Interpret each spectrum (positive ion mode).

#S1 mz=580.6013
97.1038 1
268.2985 23 C18H38N+
286.3110 7 C18H40NO+
312.3280 10 C20H42NO+
475.4972 3
517.4613 1
562.5944 34 C38H76NO+ (loss of H2O)
563.5359 9
563.5765 12 C38H75O2+ (loss of NH3)
580.5991 100 C38H78NO2+ precursor
Best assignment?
Likely formula C38H77NO2 ([M+H]+, ion C38H78NO2+). Confidence 0.98. RT 508 s.
Chance of each structure for C38H77NO2 [M+H]+: N-(1-hydroxyoctadecan-2-yl)icosanamide, CCCCCCCCCCCCCCCCCCCC(=O)NC(CO)CCCCCCCCCCCCCCCC 46%; N-[(2S,3R)-3-hydroxyoctadecan-2-yl]icosanamide, CCCCCCCCCCCCCCCCCCCC(=O)NC(C)C(O)CCCCCCCCCCCCCCC 9%; other 45%

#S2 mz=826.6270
162.9533 4
184.0726 100 C5H15NO4P+
185.0751 7
264.2678 9 C18H34N+
616.5988 5
628.6031 22 C42H78NO2+
646.6168 21 C42H80NO3+
664.6130 6
767.4933 31
767.5322 4
768.5864 12 C44H83NO7P+ (loss of C3H6O)
808.6674 74
814.6245 4
Identity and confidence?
Formula only (level 4): ion C47H89NO8P+; adduct uncertain. RT 460 s.

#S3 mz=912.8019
591.5360 4 C38H71O4+
599.5011 5 C39H67O4+
607.8541 6
608.8591 23
609.8669 24
610.8712 18
611.8771 13
612.6047 6
612.8833 9
613.5199 7 C40H69O4+
615.5322 11 C40H71O4+
894.8608 27
895.7720 11 C58H103O6+ (loss of NH3)
912.7991 100 C58H106NO6+ precursor
What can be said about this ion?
Lipid: TG 55:5 (C58H102O6, [M+NH4]+). Only the total of carbons and double bonds is known. RT 622 s.

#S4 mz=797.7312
495.4400 5 C31H59O4+
496.4403 12
497.4453 16
498.4505 11 C30H60NO4+
522.4614 8
523.4634 16
524.4651 12 C32H62NO4+
551.4937 5
552.4998 4 C34H66NO4+
554.5117 4 C34H68NO4+
578.5228 6
579.5264 12
580.5270 13 C36H70NO4+
797.7322 100 C48H97N2O6+ precursor
Annotation?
Formula only (level 4): C48H93NO6, [M+NH4]+. RT 605 s.

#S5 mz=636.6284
236.2377 4 C16H30N+
250.2515 16 C17H32N+
264.2692 22 C18H34N+
268.2637 2
282.2827 3
600.6059 11 C41H78NO+ (loss of 2 H2O)
618.6188 100 C41H80NO2+ (loss of H2O)
636.6266 31 C41H82NO3+ precursor
Identity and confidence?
Composition C41H82NO3+; not identified further. Class: Sphingolipids. Confidence 1.00. RT 524 s.

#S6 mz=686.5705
293.2196 6
311.2369 12 C22H31O+
341.0182 5
341.3040 77 C21H41O3+
342.0204 5
343.0160 7
385.2747 12 C25H37O3+
402.9819 3
429.0919 7
430.0861 4
431.0894 10
651.5337 18 C43H71O4+ (loss of H2O + NH3)
669.5461 20 C43H73O5+ (loss of NH3)
686.5712 100 C43H76NO5+ precursor
What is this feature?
Lipid: DG 18:0_22:6 (C43H72O5, [M+NH4]+). RT 478 s.

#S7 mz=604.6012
224.2385 1 C15H30N+
236.2366 14 C16H30N+
250.2514 2
252.2689 3 C17H34N+
254.2462 2
264.2680 29 C18H34N+
282.2788 5 C18H36NO+
340.3582 1
368.3896 1
574.5865 2
586.5910 7 C40H76NO+ (loss of H2O)
602.6840 1
604.6020 100 C40H78NO2+ precursor
What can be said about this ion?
Composition C40H78NO2+; not identified further. Class: Sphingolipids. Confidence 0.99. RT 508 s.

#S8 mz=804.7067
505.4253 6 C32H57O4+
507.4398 14 C32H59O4+
509.4559 9 C32H61O4+
517.4265 3 C33H57O4+
519.4385 8 C33H59O4+
522.5223 6 C34H68NO2+
545.4559 5 C35H61O4+
547.4717 7 C35H63O4+
559.4716 7 C36H63O4+
561.4875 4 C36H65O4+
575.5015 3 C37H67O4+
587.5012 12 C38H67O4+
787.6768 5 C50H91O6+ (loss of NH3)
804.7084 100 C50H94NO6+ precursor
What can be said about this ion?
Composition C50H94NO6+; not identified further. Class: Glycerolipids. Confidence 0.98. RT 585 s.

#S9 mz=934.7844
264.2699 1 C18H34N+
311.2387 2 C22H31O+
327.2876 1 C20H39O3+
589.5176 19 C38H69O4+
606.6245 1
612.6077 2 C42H78NO+
613.5215 5 C40H69O4+
637.5192 3 C42H69O4+
647.5002 5 C43H67O4+
649.5236 1 C43H69O4+
852.7166 2 C55H96O6+•
916.8437 12
917.7631 4 C60H101O6+ (loss of NH3)
934.7827 100 C60H104NO6+ precursor
What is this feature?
Level 3: TG 57:8 | C60H100O6 | [M+NH4]+. RT 611 s.

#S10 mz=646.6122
262.2529 21 C18H32N+
264.2684 24 C18H34N+
280.2642 3
282.2798 3
598.5908 3
610.5900 11 C42H76NO+ (loss of 2 H2O)
628.6010 100 C42H78NO2+ (loss of H2O)
629.5469 2
646.6113 27 C42H80NO3+ precursor
What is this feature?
Composition C42H80NO3+; not identified further. Class: Sphingolipids. Confidence 0.99. RT 485 s.

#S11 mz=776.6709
477.3882 3
479.4099 9 C30H55O4+
481.4227 10 C30H57O4+
491.4066 2 C31H55O4+
493.4232 2 C31H57O4+
517.4232 8 C33H57O4+
519.4382 11 C33H59O4+
531.4411 2 C34H59O4+
533.4611 2
559.4703 13 C36H63O4+
561.4874 2 C36H65O4+
587.5069 3 C38H67O4+
759.6448 5
776.6738 100 C48H90NO6+ precursor
Annotation?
Ion formula probably C48H90NO6+. RT 567 s.

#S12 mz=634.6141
236.2393 3
250.2532 27 C17H32N+
262.2527 8 C18H32N+
264.2660 3
268.2629 4
586.5858 3
598.5873 10
616.6025 100 C41H78NO2+ (loss of H2O)
617.1786 2
617.5015 2
634.6125 31 C41H80NO3+ precursor
Annotation?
Likely formula C41H79NO3 ([M+H]+, ion C41H80NO3+). Confidence 0.97. RT 496 s.

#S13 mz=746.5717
184.0733 27 C5H15NO4P+
605.5502 100 C39H73O4+
What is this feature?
Composition C41H81NO8P+; not identified further. Class: Glycerophospholipids. Confidence 1.00. RT 449 s.

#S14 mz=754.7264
369.3499 5 C27H45+
467.3961 3
481.4622 57 C31H61O3+
495.4403 16
509.4927 19 C33H65O3+
537.5218 100 C35H69O3+
565.5594 10 C37H73O3+
737.6960 22
754.7258 39 C47H96NO5+ precursor
Identity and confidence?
Likely formula C47H92O5 ([M+NH4]+, ion C47H96NO5+). Class: Glycerolipids. Confidence 0.92. RT 625 s.

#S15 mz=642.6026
313.2729 2
341.3053 32 C21H41O3+
369.3370 2
607.5663 100 C39H75O4+ (loss of H2O + NH3)
625.5748 3
642.6025 18 C39H80NO5+ precursor
Which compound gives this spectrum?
Fragments are those of a diacylglycerol. Mass fits DG 18:0_18:0, C39H76O5, as [M+NH4]+. RT 529 s.

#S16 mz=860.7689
88.1135 21
549.4877 49 C35H65O4+
561.4498 1
573.4882 1
575.5014 3 C37H67O4+
577.5186 5 C37H69O4+
587.4642 1
601.5199 2
603.5371 1
843.7028 10
860.7570 100
Annotation?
Likely formula C54H98O6 ([M+NH4]+, ion C54H102NO6+). Class: Glycerolipids. Confidence 0.94. RT 579 s.

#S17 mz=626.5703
313.2727 3
325.2711 7
327.2884 30 C20H39O3+
339.2892 33 C21H39O3+
341.3088 7
353.3060 4
591.5350 100 C38H71O4+ (loss of H2O + NH3)
609.5476 7 C38H73O5+ (loss of NH3)
626.5730 36 C38H76NO5+ precursor
What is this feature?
Fragments are those of a diacylglycerol. Mass fits DG 17:0_18:1, C38H72O5, as [M+NH4]+. RT 493 s.

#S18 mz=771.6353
86.0960 3
184.0719 17
185.0745 4
264.2685 10 C18H34N+
390.3807 2
566.5657 8
612.6088 49 C42H78NO+
630.6191 100 C42H80NO2+
710.5577 8
712.5231 9
728.5468 4
753.5975 2
753.6202 20
753.6595 5
Best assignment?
Composition C44H88N2O6P+; not identified further. Class: Organic phosphoric acids and derivatives. Confidence 0.99. RT 473 s.

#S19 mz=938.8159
88.1137 76
573.4890 5 C37H65O4+
575.4984 14
577.5126 21
599.5175 6
601.4963 6
601.5205 31 C39H69O4+
603.5282 20
625.5122 14
627.5328 100 C41H71O4+
629.5526 10 C41H73O4+
639.4906 12
903.7373 6
921.7404 32
What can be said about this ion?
Level 4: C60H108NO6+. RT 589 s.

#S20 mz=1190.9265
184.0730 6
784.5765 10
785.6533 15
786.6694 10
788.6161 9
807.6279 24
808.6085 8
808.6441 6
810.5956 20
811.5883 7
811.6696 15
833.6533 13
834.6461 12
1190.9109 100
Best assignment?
Not annotated. RT 451 s.

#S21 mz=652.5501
59.0631 5
263.2380 3 C18H31O+
355.2841 34 C21H39O4+
379.2829 17 C23H39O4+
381.2986 2 C23H41O4+
407.3136 2 C25H43O4+
411.3426 2
435.3477 4 C27H47O4+
463.3816 12 C29H51O4+
491.4076 9 C31H55O4+
519.4401 3 C33H59O4+
547.4720 3 C35H63O4+
575.5012 13 C37H67O4+ (loss of C2H7NO2)
652.5494 100 C39H74NO6+ precursor
Best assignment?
Lipid: TG 36:2 (C39H70O6, [M+NH4]+). RT 481 s.

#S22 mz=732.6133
184.0728 4
411.3474 18 C25H47O4+
435.3463 2 C27H47O4+
437.3626 2 C27H49O4+
439.3783 2 C27H51O4+
489.3940 3 C31H53O4+
491.4086 7 C31H55O4+
515.4092 6 C33H55O4+
517.4244 5 C33H57O4+
543.4416 7 C35H59O4+
545.4562 2 C35H61O4+
547.3290 2
715.5876 5 C45H79O6+ (loss of NH3)
732.6113 100 C45H82NO6+ precursor
What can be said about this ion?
Lipid: TG 42:4 (C45H78O6, [M+NH4]+). RT 523 s.

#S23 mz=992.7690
116.1430 18
603.5134 3 C42H67O2+
647.5017 11 C43H67O4+
671.4982 11
671.5191 5 C49H67O+
673.5117 3
792.7112 5 C49H94NO6+
819.7153 3 C54H93NO4+•
825.4745 3
924.6873 2
927.5522 2
975.7533 4
975.8671 3
992.7744 100 C65H102NO6+ precursor
Best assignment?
Composition C65H102NO6+; not identified further. Class: Glycerolipids. Confidence 1.00. RT 589 s.

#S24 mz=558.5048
257.2109 10 C15H29O3+
285.2422 30 C17H33O3+
313.2742 33 C19H37O3+
341.3043 14 C21H41O3+
523.4702 100 C33H63O4+ (loss of H2O + NH3)
541.4827 6 C33H65O5+ (loss of NH3)
558.5067 26 C33H68NO5+ precursor
Which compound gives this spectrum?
Ion formula probably C33H68NO5+. RT 441 s.

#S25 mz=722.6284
59.0613 6
423.3479 6 C26H47O4+
425.3618 11 C26H49O4+
449.3699 6
463.3785 6 C29H51O4+
465.3802 4 C28H51NO4+•
465.4009 7
493.4254 5 C31H57O4+
505.4252 6 C32H57O4+
521.4568 8 C33H61O4+
522.5298 8
561.4879 5 C36H65O4+
704.6879 12
722.6208 100
What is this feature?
Formula only (level 4): ion C44H84NO6+; adduct uncertain. RT 545 s.

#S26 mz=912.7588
277.2144 2
575.5007 4 C37H67O4+
591.4958 2 C37H67O5+
597.4888 2
599.5046 13 C39H67O4+
601.5168 10 C39H69O4+
613.4794 19 C39H65O5+
615.4966 37 C39H67O5+
617.5078 6
625.5168 1
811.6088 1
877.7269 11 C57H97O6+ (loss of H2O + NH3)
895.7313 44
912.7584 100 C57H102NO7+ precursor
Which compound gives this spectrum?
Precursor ion composition C57H102NO7+; no structure assigned. RT 548 s.

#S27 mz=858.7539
88.1134 52
184.0729 7
547.4720 100 C35H63O4+
549.4849 3
573.4933 3
575.5029 6 C37H67O4+
599.5026 13 C39H67O4+
601.5191 12 C39H69O4+
613.4821 3
763.5059 6
775.5390 3
793.5579 8
841.6880 23
Best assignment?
Composition C54H100NO6+; not identified further. Class: Glycerolipids. Confidence 0.99. RT 563 s.

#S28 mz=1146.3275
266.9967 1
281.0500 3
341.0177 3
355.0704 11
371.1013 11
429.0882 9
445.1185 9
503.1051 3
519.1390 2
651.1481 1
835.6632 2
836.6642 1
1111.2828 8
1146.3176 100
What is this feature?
Not annotated. RT 479 s.

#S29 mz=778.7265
116.1431 21
221.0454 7
473.3319 16
479.4461 12 C31H59O3+
481.4615 90 C31H61O3+
505.4610 26 C33H61O3+
507.4744 12 C33H63O3+
519.4450 15
561.5242 100 C37H69O3+
563.5394 9 C37H71O3+
589.5573 10 C39H73O3+
743.6136 41
761.6939 21
778.7270 100 C49H96NO5+ precursor
Identity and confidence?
Composition C49H96NO5+; not identified further. Class: Glycerolipids. Confidence 0.92. RT 615 s.

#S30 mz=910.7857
563.5013 6 C36H67O4+
565.5188 3 C36H69O4+
589.5169 15 C38H69O4+
591.5340 4 C38H71O4+
611.5019 3 C40H67O4+
613.5200 3 C40H69O4+
623.5025 5 C41H67O4+
625.5178 2 C41H69O4+
630.6164 3 C42H80NO2+
637.5233 2 C42H69O4+
828.7096 11 C52H94NO6+ (loss of C6H10)
892.8479 6
893.7547 6 C58H101O6+ (loss of NH3)
910.7827 100 C58H104NO6+ precursor
Which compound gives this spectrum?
Composition C58H104NO6+; not identified further. Class: Glycerolipids. Confidence 0.98. RT 616 s.

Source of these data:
Study design: Postmortem serum from infants who died of Sudden Infant Death Syndrome was compared with control infants by lipidomics. Pooled plasma, experiment pool and lipid standard runs serve as quality and reference samples.
Run type: pooled QC
Method: positive mode
Study: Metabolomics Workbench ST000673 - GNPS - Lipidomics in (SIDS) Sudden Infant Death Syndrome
